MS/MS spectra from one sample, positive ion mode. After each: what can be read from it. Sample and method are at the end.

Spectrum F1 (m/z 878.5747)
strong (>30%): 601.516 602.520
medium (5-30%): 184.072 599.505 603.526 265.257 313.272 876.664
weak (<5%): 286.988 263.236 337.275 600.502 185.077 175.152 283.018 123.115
Likely formula C45H81O13P ([M+NH4]+, ion C45H85NO13P+). Retention 713 s.
Annotated peaks: 601.516 C39H69O4+; 600.502 C38H66NO4+; 599.505 C39H67O4+; 337.275 C21H37O3+; 313.272 C19H37O3+; 263.236 C18H31O+

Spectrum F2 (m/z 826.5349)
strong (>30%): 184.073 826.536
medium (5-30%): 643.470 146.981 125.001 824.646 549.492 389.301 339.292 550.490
Composition C46H78NNaO8P+; not identified further. This ion alone may not settle the call. Retention 713 s.
Annotated peaks: 826.536 C46H78NNaO8P+ (precursor); 389.301 C23H42NaO3+

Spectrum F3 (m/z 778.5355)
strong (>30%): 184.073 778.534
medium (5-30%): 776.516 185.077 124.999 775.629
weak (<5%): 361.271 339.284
PC 36:6, C44H76NO8P, [M+H]+; phosphatidylcholine by its class-specific fragments. Retention 717 s.
Annotated peaks: 778.534 C44H77NO8P+ (precursor); 361.271 C23H37O3+

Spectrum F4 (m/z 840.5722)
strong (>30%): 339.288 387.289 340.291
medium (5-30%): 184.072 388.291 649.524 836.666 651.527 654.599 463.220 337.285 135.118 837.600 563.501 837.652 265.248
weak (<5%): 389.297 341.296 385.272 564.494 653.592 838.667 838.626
Composition C46H83NO10P+; not identified further. Retention 723 s.
Annotated peaks: 563.501 C36H67O4+; 387.289 C25H39O3+; 339.288 C21H39O3+; 337.285 C18H42O3P+; 135.118 C10H15+

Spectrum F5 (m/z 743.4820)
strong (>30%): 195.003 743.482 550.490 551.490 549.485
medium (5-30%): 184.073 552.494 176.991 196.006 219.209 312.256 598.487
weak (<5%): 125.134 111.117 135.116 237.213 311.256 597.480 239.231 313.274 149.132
Likely formula C38H73O10P ([M+Na]+, ion C38H73NaO10P+). Retention 726 s.
Annotated peaks: 743.482 C38H73NaO10P+ (precursor); 195.003 C3H9NaO6P+; 176.991 C3H7NaO5P+; 135.116 C10H15+; 111.117 C8H15+

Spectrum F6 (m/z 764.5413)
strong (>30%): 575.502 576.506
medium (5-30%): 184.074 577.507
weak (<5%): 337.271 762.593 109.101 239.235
PG 34:2, C40H75O10P, [M+NH4]+; phosphatidylglycerol (or its isomer BMP) by its class-specific fragments. Retention 730 s.
Annotated peaks: 575.502 C37H67O4+

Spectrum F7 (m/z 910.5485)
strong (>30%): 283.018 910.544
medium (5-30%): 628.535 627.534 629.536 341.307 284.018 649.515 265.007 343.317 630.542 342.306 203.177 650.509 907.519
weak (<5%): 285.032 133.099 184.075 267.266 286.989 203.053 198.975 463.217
Unassigned. Retention 730 s.

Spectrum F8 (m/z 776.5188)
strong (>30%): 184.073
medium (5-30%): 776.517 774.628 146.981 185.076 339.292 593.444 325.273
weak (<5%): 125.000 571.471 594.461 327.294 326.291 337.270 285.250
Likely formula C44H74NO8P ([M+H]+, ion C44H75NO8P+). Retention 735 s.
Annotated peaks: 776.517 C44H75NO8P+ (precursor); 571.471 C37H63O4+; 325.273 C20H37O3+

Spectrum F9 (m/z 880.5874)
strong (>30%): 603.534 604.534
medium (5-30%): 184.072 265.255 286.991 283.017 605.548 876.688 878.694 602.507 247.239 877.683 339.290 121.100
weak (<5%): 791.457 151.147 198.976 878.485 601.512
Lipid: PI 36:2 (C45H83O13P, [M+NH4]+). Retention 735 s.
Annotated peaks: 605.548 C39H73O4+; 603.534 C39H71O4+; 339.290 C21H39O3+

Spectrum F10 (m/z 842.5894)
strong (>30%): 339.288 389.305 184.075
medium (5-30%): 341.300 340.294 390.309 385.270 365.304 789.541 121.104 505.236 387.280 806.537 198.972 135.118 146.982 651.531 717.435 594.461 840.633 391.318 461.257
Composition C46H85NO10P+; not identified further. Retention 737 s.
Annotated peaks: 789.541 C46H78O8P+ loss of 2 H2O + NH3; 389.305 C25H41O3+; 385.270 C18H42O6P+; 365.304 C23H41O3+; 339.288 C21H39O3+

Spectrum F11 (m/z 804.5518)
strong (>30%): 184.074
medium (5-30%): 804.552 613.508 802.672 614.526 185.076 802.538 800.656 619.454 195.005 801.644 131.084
PC 38:7, C46H78NO8P, [M+H]+; phosphatidylcholine by its class-specific fragments. Retention 742 s.
Annotated peaks: 804.552 C46H79NO8P+ (precursor); 195.005 C5H8O6P+

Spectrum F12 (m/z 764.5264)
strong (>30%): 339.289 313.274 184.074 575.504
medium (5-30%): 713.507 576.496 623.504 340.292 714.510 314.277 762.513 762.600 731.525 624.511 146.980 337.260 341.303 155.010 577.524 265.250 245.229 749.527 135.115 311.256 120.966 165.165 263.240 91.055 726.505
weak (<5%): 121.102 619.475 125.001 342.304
Composition C43H75NO8P+; not identified further. Retention 752 s.
Annotated peaks: 726.505 C40H73NO8P+ loss of C3H2; 714.510 C39H73NO8P+ loss of C4H2; 624.511 C37H71NO4P+; 623.504 C41H67O4+; 619.475 C41H63O4+; 576.496 C36H66NO4+; 575.504 C37H67O4+; 341.303 C21H41O3+; 339.289 C21H39O3+; 313.274 C19H37O3+; 165.165 C12H21+; 155.010 C3H8O5P+; 121.102 C9H13+; 91.055 C7H7+

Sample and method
Source: Homo sapiens
Acquired on: maXis
Study design: Explanted lungs from three cystic fibrosis patients were sectioned and the tissue pieces extracted for untargeted LC-MS/MS metabolomics. The aim was to map the chemical environments, including drugs and microbial metabolites, within and between lungs.
Extract: ethyl acetate:methanol:water 2:2:1
Material: lung tissue
Clinical group: cystic fibrosis
Data set: Cystic Fibrosis Human lung tissue
Accession: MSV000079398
